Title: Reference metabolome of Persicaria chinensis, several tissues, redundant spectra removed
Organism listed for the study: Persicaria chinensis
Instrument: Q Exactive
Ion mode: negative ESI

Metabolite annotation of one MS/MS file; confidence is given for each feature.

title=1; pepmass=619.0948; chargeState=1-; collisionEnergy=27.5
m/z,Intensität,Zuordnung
169.0145,999,C7H5O5-
125.0246,862,C6H5O3-
619.0941,586,C27H23O17- (precursor)
153.0195,410,C7H5O4-
109.0296,323,C6H5O2-
449.0731,195,C20H17O12-
467.0826,135,
313.0572,80,C13H13O9-
465.0671,80,C20H17O13-
107.0140,58,
195.0298,57,C9H7O5-
211.0249,49,C9H7O6-
193.0141,44,C9H5O5-
123.0088,39,
151.0036,35,
168.0072,35,
170.0178,35,
71.0138,32,C3H3O2-
$$$$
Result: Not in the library, but it fragments like 1,2,6-Trigalloylglucose (O=C(OCC1OC(OC(=O)c2cc(O)c(O)c(O)c2)C(OC(=O)c2cc(O)c(O)c(O)c2)C(O)C1O)c1cc(O)c(O)c(O)c1) offset by -15.9949 = -O. Likely C27H24O17, observed as [M-H]-. Treat the relationship as a lead only.

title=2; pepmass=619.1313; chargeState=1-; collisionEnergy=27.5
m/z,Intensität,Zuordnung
619.1312,999,C28H27O16- (precursor)
125.0247,857,C6H5O3-
467.1199,559,C21H23O12-
167.0353,350,C8H7O4-
137.0246,339,C7H5O3-
169.0147,307,C7H5O5-
109.0297,247,C6H5O2-
305.0667,228,C15H13O7-
151.0404,220,C8H7O3-
179.0356,195,C9H7O4-
331.0674,188,C13H15O10-
287.0563,175,C15H11O6-
481.0998,170,C21H21O13-
165.0196,124,C8H5O4-
139.0402,115,C7H7O3-
313.0565,113,C13H13O9-
177.0196,101,C9H5O4-
219.0671,99,C12H11O4-
$$$$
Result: Composition C28H27O16-; not identified further.

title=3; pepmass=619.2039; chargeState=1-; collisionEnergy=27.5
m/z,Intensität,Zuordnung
619.2034,999,C30H35O14- (precursor)
169.0144,392,C7H5O5-
125.0246,360,C6H5O3-
123.0090,192,
124.0168,116,C6H4O3-•
107.0140,81,
151.0038,71,
140.0117,70,C6H4O4-•
139.0042,65,
479.1547,61,
168.0070,49,C7H4O5-•
139.0401,47,C7H7O3-
111.0090,37,C5H3O3-
69.0345,30,C4H5O-
71.0138,29,C3H3O2-
183.1026,25,C10H15O3-
136.9880,24,
95.0140,22,C5H3O2-
$$$$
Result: Likely formula C30H36O14 ([M-H]-, ion C30H35O14-).

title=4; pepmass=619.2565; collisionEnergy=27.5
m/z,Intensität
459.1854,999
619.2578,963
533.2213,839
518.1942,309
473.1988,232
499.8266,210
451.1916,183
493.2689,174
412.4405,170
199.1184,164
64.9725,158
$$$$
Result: Unassigned.

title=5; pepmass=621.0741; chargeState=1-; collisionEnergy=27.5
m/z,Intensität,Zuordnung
288.9992,999,
261.0041,385,
217.0143,368,
189.0196,366,
161.0247,313,C9H5O3-
621.0726,300,C26H21O18- (precursor)
245.0093,90,
169.0145,87,C7H5O5-
125.0245,84,C6H5O3-
133.0296,80,C8H5O2-
469.0581,78,
451.0526,73,C19H15O13-
331.0678,66,
290.0026,55,
145.0298,41,C9H5O2-
211.0249,40,
163.0398,37,C9H7O3-
233.0095,34,
$$$$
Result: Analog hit: Corilagin | O=C(OC1OC2COC(=O)c3cc(O)c(O)c(O)c3-c3c(cc(O)c(O)c3O)C(=O)OC(C2O)C1O)c1cc(O)c(O)c(O)c1 | [M-H]- | delta -12.0000 | -C. That gives C26H22O18 ([M-H]-). The link is tentative.

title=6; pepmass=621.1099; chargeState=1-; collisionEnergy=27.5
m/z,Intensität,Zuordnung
465.0676,999,C20H17O13-
169.0145,896,C7H5O5-
125.0246,661,C6H5O3-
621.1104,415,C27H25O17- (precursor)
313.0568,312,C13H13O9-
140.0117,143,C6H4O4-•
123.0090,127,
107.0140,101,
466.0709,86,
211.0249,85,C9H7O6-
139.0038,81,
151.0039,79,
168.0065,75,
71.0139,67,C3H3O2-
193.0145,59,C9H5O5-
297.0612,42,C13H13O8-
95.0141,38,
469.1010,37,
$$$$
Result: Likely formula C27H26O17 ([M-H]-, ion C27H25O17-).

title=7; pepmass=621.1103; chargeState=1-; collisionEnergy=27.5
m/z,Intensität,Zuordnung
465.0675,999,C20H17O13-
169.0144,926,C7H5O5-
125.0246,661,C6H5O3-
621.1099,437,C27H25O17- (precursor)
313.0568,339,C13H13O9-
140.0119,133,C6H4O4-•
123.0090,115,
466.0695,105,
107.0142,92,
151.0039,84,
139.0039,80,
211.0248,74,C9H7O6-
168.0067,64,
193.0142,54,C9H5O5-
71.0137,50,C3H3O2-
469.0981,45,C20H21O13-
297.0609,44,
141.0198,37,
$$$$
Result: Likely formula C27H26O17 ([M-H]-, ion C27H25O17-).

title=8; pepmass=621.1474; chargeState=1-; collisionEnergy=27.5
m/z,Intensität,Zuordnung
285.0407,999,C15H9O6-
283.0251,390,
255.0301,226,
447.0933,205,C21H19O11-
621.1458,105,C28H29O16- (precursor)
446.0861,78,
286.0444,62,
284.0297,48,
125.0248,38,
327.0503,38,
459.0926,35,
169.0143,33,
227.0353,29,
183.0451,24,
256.0339,21,
$$$$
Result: Likely formula C28H30O16 ([M-H]-, ion C28H29O16-).

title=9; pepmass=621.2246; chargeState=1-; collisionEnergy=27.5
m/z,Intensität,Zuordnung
621.2247,999,C36H33N2O8- (precursor)
336.0877,133,C19H14NO5-
145.0297,72,C9H5O2-
321.0633,72,
443.1366,72,
322.0722,71,C18H12NO5-
458.1609,69,C27H24NO6-
470.1246,61,C27H20NO7-
324.0883,50,C18H14NO5-
487.1513,50,C27H23N2O7-
425.1181,47,C30H17O3-
320.0580,44,
444.1440,43,
165.0560,40,C9H9O3-
381.0497,37,C19H11NO8-•
117.0347,34,C8H5O-
150.0325,32,C8H6O3-•
428.1155,32,C25H18NO6-
$$$$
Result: Likely formula C36H34N2O8 ([M-H]-, ion C36H33N2O8-).
Ranked candidates for C36H34N2O8 [M-H]-: COc1cc(-c2c(C(=O)NCCc3ccc(O)cc3)c(C(=O)NCCc3ccc(O)cc3)cc3cc(OC)c(O)cc23)ccc1O 39%; COc1cc(C=C(C(=O)NCCc2ccc(O)cc2)c2cc(C=CC(=O)NC=Cc3ccc(O)cc3)cc(OC)c2O)ccc1O (in silico) 5%; COc1cc(-c2oc3c(OC)cc(C=CC(=O)NCCc4ccc(O)cc4)cc3c2C(=O)NCCc2ccc(O)cc2)ccc1O (in silico) 4%; not listed 52%

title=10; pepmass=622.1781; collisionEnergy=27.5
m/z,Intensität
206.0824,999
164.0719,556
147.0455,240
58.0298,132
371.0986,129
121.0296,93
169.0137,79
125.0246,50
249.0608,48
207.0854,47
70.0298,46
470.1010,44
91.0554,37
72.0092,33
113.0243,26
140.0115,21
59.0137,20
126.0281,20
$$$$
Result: Unassigned.

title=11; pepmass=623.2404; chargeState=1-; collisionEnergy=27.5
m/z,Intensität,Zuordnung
460.1770,999,C27H26NO6-
297.1135,558,C18H17O4-
623.2405,501,C36H35N2O8- (precursor)
430.1300,331,C25H20NO6-
267.0665,324,C16H11O4-
282.0902,322,C17H14O4-•
445.1538,171,C26H23NO6-•
461.1803,148,
296.1059,140,C18H16O4-•
283.0971,132,C17H15O4-
239.0720,85,C15H11O3-
281.0821,83,C17H13O4-
268.0732,69,
121.0297,64,C7H5O2-
486.1574,63,C28H24NO7-
431.1335,56,
298.1169,50,
293.0454,35,
$$$$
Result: Likely formula C36H36N2O8 ([M-H]-, ion C36H35N2O8-).

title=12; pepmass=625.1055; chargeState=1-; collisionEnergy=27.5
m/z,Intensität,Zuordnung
299.9912,999,
625.1048,902,C26H25O18- (precursor)
298.9834,344,
270.9888,274,
463.0521,224,C20H15O13-
300.9968,125,
462.0459,42,
312.9983,36,
242.9930,22,
$$$$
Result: Likely formula C26H26O18 ([M-H]-, ion C26H25O18-). Likely class: Tannins.

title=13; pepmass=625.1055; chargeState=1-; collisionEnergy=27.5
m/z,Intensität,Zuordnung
299.9912,999,
625.1048,902,C26H25O18- (precursor)
298.9834,344,
270.9888,274,
463.0521,224,C20H15O13-
300.9968,125,
462.0459,42,
312.9983,36,
242.9930,22,
$$$$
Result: Likely formula C26H26O18 ([M-H]-, ion C26H25O18-). Likely class: Tannins.

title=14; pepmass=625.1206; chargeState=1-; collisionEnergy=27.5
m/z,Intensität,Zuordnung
300.0276,999,C15H8O7-•
463.0885,771,C21H19O12-
301.0351,611,C15H9O7-
271.0249,471,
625.1196,417,C30H25O15- (precursor)
255.0299,227,
151.0038,188,
161.0245,96,C9H5O3-
178.9989,89,
243.0300,86,C13H7O5-
464.0919,79,
272.0297,47,
302.0391,45,
107.0139,41,
133.0297,40,C8H5O2-
135.0454,39,
121.0296,35,
323.0775,31,
$$$$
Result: 3-O-beta-(6''-trans-caffeoyl)-galactopyranosyl quercetin, O=C(C=Cc1ccc(O)c(O)c1)OCC1OC(Oc2c(-c3ccc(O)c(O)c3)oc3cc(O)cc(O)c3c2=O)C(O)C(O)C1O or a close isomer (C30H26O15, [M-H]-). Likely class: Flavonoids.
Ranked candidates for C30H26O15 [M-H]-: 3-O-beta-(6''-trans-caffeoyl)-galactopyranosyl quercetin, O=C(C=Cc1ccc(O)c(O)c1)OCC1OC(Oc2c(-c3ccc(O)c(O)c3)oc3cc(O)cc(O)c3c2=O)C(O)C(O)C1O 17%; O=C(C=Cc1ccc(O)c(O)c1)OC1C(Oc2c(-c3ccc(O)c(O)c3)oc3cc(O)cc(O)c3c2=O)OC(CO)C(O)C1O 14%; not listed 69%

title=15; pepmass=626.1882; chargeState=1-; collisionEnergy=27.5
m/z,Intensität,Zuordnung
626.1879,999,C31H32NO13- (precursor)
169.0144,967,C7H5O5-
125.0246,743,C6H5O3-
313.0568,675,C13H13O9-
312.1243,253,C18H18NO4-
148.0531,213,C9H8O2-•
123.0090,149,
107.0140,139,
178.0511,125,C9H8NO3-
151.0038,105,
135.0457,103,C8H7O2-
71.0138,63,C3H3O2-
298.1080,54,C17H16NO4-
190.0514,47,C10H8NO3-
314.0598,47,
297.1009,45,
139.0037,38,
137.0247,37,
$$$$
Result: Composition C31H32NO13-; not identified further.

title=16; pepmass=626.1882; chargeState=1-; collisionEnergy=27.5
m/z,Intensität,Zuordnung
626.1879,999,C31H32NO13- (precursor)
169.0144,967,C7H5O5-
125.0246,743,C6H5O3-
313.0568,675,C13H13O9-
312.1243,253,C18H18NO4-
148.0531,213,C9H8O2-•
123.0090,149,
107.0140,139,
178.0511,125,C9H8NO3-
151.0038,105,
135.0457,103,C8H7O2-
71.0138,63,C3H3O2-
298.1080,54,C17H16NO4-
190.0514,47,C10H8NO3-
314.0598,47,
297.1009,45,
139.0037,38,
137.0247,37,
$$$$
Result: Composition C31H32NO13-; not identified further.

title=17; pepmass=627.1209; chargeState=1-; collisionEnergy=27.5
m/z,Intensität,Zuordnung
511.1099,999,C22H23O14-
313.0569,689,C13H13O9-
169.0146,687,C7H5O5-
125.0246,490,C6H5O3-
197.0458,321,C9H9O5-
182.0225,260,C8H6O5-•
115.0039,252,C4H3O4-
133.0145,223,C4H5O5-
71.0139,192,C3H3O2-
123.0091,131,
512.1127,106,
166.9991,84,
107.0141,75,
151.0038,61,
168.0069,56,
183.0299,51,C8H7O5-
467.1198,43,C21H23O12-
153.0561,37,
$$$$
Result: Composition C26H27O18-; not identified further. Likely class: Tannins.

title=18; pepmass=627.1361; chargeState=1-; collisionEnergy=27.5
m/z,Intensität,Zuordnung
315.0513,999,C16H11O7-
300.0278,987,C15H8O7-•
271.0250,446,
627.1367,286,C30H27O15- (precursor)
255.0300,170,
299.0201,149,
316.0551,85,
301.0317,78,
243.0298,74,C13H7O5-
272.0294,43,
123.0453,30,
151.0040,29,
477.1035,28,
459.0937,24,
227.0350,23,
167.0347,22,
$$$$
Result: Likely formula C30H28O15 ([M-H]-, ion C30H27O15-).

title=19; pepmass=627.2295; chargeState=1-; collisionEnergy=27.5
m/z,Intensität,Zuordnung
581.2252,999,C28H37O13- (loss of CH2O2)
125.0247,636,C6H5O3-
169.0145,570,C7H5O5-
314.1040,495,
135.0454,320,C8H7O2-
59.0139,276,C2H3O2-
313.0563,261,C13H13O9-
71.0141,219,C3H3O2-
161.0246,168,C9H5O3-
419.1711,164,C22H27O8-
582.2282,158,
152.0720,144,
75.0087,142,C2H3O3-
153.0198,139,C7H5O4-
89.0245,128,C3H5O3-
101.0246,123,C4H5O3-
109.0297,116,C6H5O2-
138.0321,115,C7H6O3-•
$$$$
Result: Composition C29H39O15-; not identified further.

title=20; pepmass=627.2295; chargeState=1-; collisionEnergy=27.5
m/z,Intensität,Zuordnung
581.2252,999,C28H37O13- (loss of CH2O2)
125.0247,636,C6H5O3-
169.0145,570,C7H5O5-
314.1040,495,
135.0454,320,C8H7O2-
59.0139,276,C2H3O2-
313.0563,261,C13H13O9-
71.0141,219,C3H3O2-
161.0246,168,C9H5O3-
419.1711,164,C22H27O8-
582.2282,158,
152.0720,144,
75.0087,142,C2H3O3-
153.0198,139,C7H5O4-
89.0245,128,C3H5O3-
101.0246,123,C4H5O3-
109.0297,116,C6H5O2-
138.0321,115,C7H6O3-•
$$$$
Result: Composition C29H39O15-; not identified further.

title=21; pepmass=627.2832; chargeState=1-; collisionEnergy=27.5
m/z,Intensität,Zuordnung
136.0769,999,C8H10NO-
595.2562,833,C34H35N4O6- (loss of CH4O)
122.0613,325,C7H8NO-
551.2661,292,C33H35N4O4- (loss of C2H4O3)
279.1135,246,C17H15N2O2-
473.1954,236,C27H27N3O5-•
472.1883,207,C27H26N3O5-
596.2604,195,
504.2144,194,C28H30N3O6-
627.2824,176,C35H39N4O7- (precursor)
120.0820,168,C8H10N-
428.1982,167,C26H26N3O3-
68.9985,101,C3HO2-
223.0881,94,C14H11N2O-
386.1896,93,
237.1035,60,C15H13N2O-
265.0986,59,C16H13N2O2-
264.0901,55,
$$$$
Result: Likely formula C35H40N4O7 ([M-H]-, ion C35H39N4O7-).
Ranked candidates for C35H40N4O7 [M-H]-: C=CC1=C(C)C(Cc2[nH]c(C3c4[nH]c(Cc5[nH]c(C=O)c(C)c5CC)c(C)c4C(=O)C3C(=O)OC)c(CCC(=O)O)c2C)NC1=O (in silico) 16%; not listed 84%

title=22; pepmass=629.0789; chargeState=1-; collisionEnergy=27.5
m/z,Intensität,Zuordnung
169.0144,999,C7H5O5-
299.9915,910,
315.0150,858,
125.0246,788,C6H5O3-
477.0681,714,C21H17O13-
629.0782,419,C28H21O17- (precursor)
137.0245,227,C7H5O3-
123.0091,176,
93.0348,105,C6H5O-
313.0573,104,C13H13O9-
298.9842,93,
166.9984,92,
300.9963,86,
314.0059,84,
69.0627,83,
316.0170,83,
289.0354,77,C14H9O7-
478.0719,68,
$$$$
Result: Likely formula C28H22O17 ([M-H]-, ion C28H21O17-).
Ranked candidates for C28H22O17 [M-H]-: COc1c(O)cc2c(=O)oc3c(O)c(OC4OC(COC(=O)c5cc(O)c(O)c(O)c5)C(O)C(O)C4O)cc4c(=O)oc1c2c34 (in silico) 12%; COc1c(OC2OC(COC(=O)c3cc(O)c(O)c(O)c3)C(O)C(O)C2O)cc2c(=O)oc3c(O)c(O)cc4c(=O)oc1c2c34 (in silico) 5%; COc1cc2c(=O)oc3c(O)c(OC4OC(COC(=O)c5cc(O)c(O)c(O)c5)C(O)C(O)C4O)cc4c(=O)oc(c1O)c2c34 (in silico) 5%; not listed 78%

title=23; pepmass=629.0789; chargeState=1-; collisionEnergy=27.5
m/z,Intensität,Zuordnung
169.0145,999,C7H5O5-
125.0246,714,C6H5O3-
629.0784,336,C28H21O17- (precursor)
137.0247,263,C7H5O3-
123.0090,183,
93.0347,152,C6H5O-
166.9988,121,
289.0351,105,C14H9O7-
477.0686,85,C21H17O13-
95.0140,65,C5H3O2-
139.0038,40,
170.0179,34,
168.0065,33,
201.0557,31,
69.0347,25,
107.0140,25,
79.0189,24,
124.0165,22,
$$$$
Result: Likely formula C28H22O17 ([M-H]-, ion C28H21O17-).
Ranked candidates for C28H22O17 [M-H]-: 3,4,5-tri-O-Galloylshikimic acid, O=C(O)C1=CC(OC(=O)c2cc(O)c(O)c(O)c2)C(OC(=O)c2cc(O)c(O)c(O)c2)C(OC(=O)c2cc(O)c(O)c(O)c2)C1 21%; not listed 79%

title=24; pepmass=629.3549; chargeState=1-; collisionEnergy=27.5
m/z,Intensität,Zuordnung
125.0246,999,C6H5O3-
81.0346,940,C5H5O-
299.2230,756,C17H31O4-
503.3233,306,C26H47O9-
629.3553,279,C32H53O12- (precursor)
325.2383,254,C19H33O4-
151.0402,187,C8H7O3-
57.0345,165,C3H5O-
485.3128,135,C26H45O8-
107.0504,132,C7H7O-
71.0139,103,C3H3O2-
69.0346,91,C4H5O-
169.0148,89,C7H5O5-
353.2314,87,
459.2966,86,C24H43O8-
97.0296,85,C5H5O2-
177.0560,79,C10H9O3-
95.0503,78,C6H7O-
$$$$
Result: Ion formula probably C32H53O12-.

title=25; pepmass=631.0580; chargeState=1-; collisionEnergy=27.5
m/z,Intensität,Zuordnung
613.0478,999,C27H17O17- (loss of H2O)
123.0090,535,
247.0253,506,C12H7O6-
273.0042,342,
166.9987,335,
229.0143,294,
191.0352,280,C10H7O4-
201.0196,260,
300.9998,234,
95.0139,230,C5H3O2-
125.0246,226,C6H5O3-
614.0520,202,
217.0143,199,
169.0143,190,C7H5O5-
173.0245,181,
298.9840,175,
145.0302,160,C9H5O2-
203.0357,157,C11H7O4-
$$$$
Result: Likely formula C27H20O18 ([M-H]-, ion C27H19O18-). Likely class: Tannins.

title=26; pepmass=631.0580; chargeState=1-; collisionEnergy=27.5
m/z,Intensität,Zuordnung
613.0469,999,C27H17O17- (loss of H2O)
247.0247,681,C12H7O6-
123.0090,524,
273.0045,404,
229.0141,343,
201.0196,306,
191.0350,304,C10H7O4-
166.9988,262,
300.9991,259,
95.0139,233,C5H3O2-
291.0145,229,C13H7O8-
125.0247,220,C6H5O3-
169.0144,220,C7H5O5-
173.0243,198,
219.0305,194,C11H7O5-
298.9839,193,
145.0298,182,C9H5O2-
263.0199,181,C12H7O7-
$$$$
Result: Likely formula C27H20O18 ([M-H]-, ion C27H19O18-). Likely class: Tannins.

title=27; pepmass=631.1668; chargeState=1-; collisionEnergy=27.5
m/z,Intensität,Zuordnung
169.0145,999,C7H5O5-
125.0246,815,C6H5O3-
601.1567,743,C29H29O14- (loss of CH2O)
313.0569,478,C13H13O9-
465.0678,271,C20H17O13-
123.0090,249,
317.0303,219,C15H9O8-
151.0039,191,
613.1576,159,C30H29O14- (loss of H2O)
107.0139,155,
602.1603,131,
287.0925,97,C16H15O5-
124.0169,96,
178.9988,90,
479.0824,75,C21H19O13-
137.0248,68,C7H5O3-
71.0137,64,C3H3O2-
139.0037,54,
$$$$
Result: Likely formula C30H32O15 ([M-H]-, ion C30H31O15-).

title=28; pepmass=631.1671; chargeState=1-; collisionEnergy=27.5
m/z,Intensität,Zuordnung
169.0144,999,C7H5O5-
601.1569,820,C29H29O14- (loss of CH2O)
125.0246,805,C6H5O3-
317.0305,748,C15H9O8-
313.0568,450,C13H13O9-
151.0038,379,
613.1578,226,C30H29O14- (loss of H2O)
123.0091,216,
178.9988,214,
301.0355,214,C15H9O7-
107.0140,181,
287.0933,165,C16H15O5-
137.0245,154,C7H5O3-
602.1608,134,
479.0828,130,C21H19O13-
124.0169,108,C6H4O3-•
433.0771,95,C20H17O11-
463.0885,83,C21H19O12-
$$$$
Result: Likely formula C30H32O15 ([M-H]-, ion C30H31O15-).

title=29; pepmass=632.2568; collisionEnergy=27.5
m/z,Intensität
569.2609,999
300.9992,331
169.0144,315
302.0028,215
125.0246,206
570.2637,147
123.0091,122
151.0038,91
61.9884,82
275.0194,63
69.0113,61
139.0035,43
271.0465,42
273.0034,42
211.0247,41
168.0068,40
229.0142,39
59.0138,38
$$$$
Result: Unassigned.
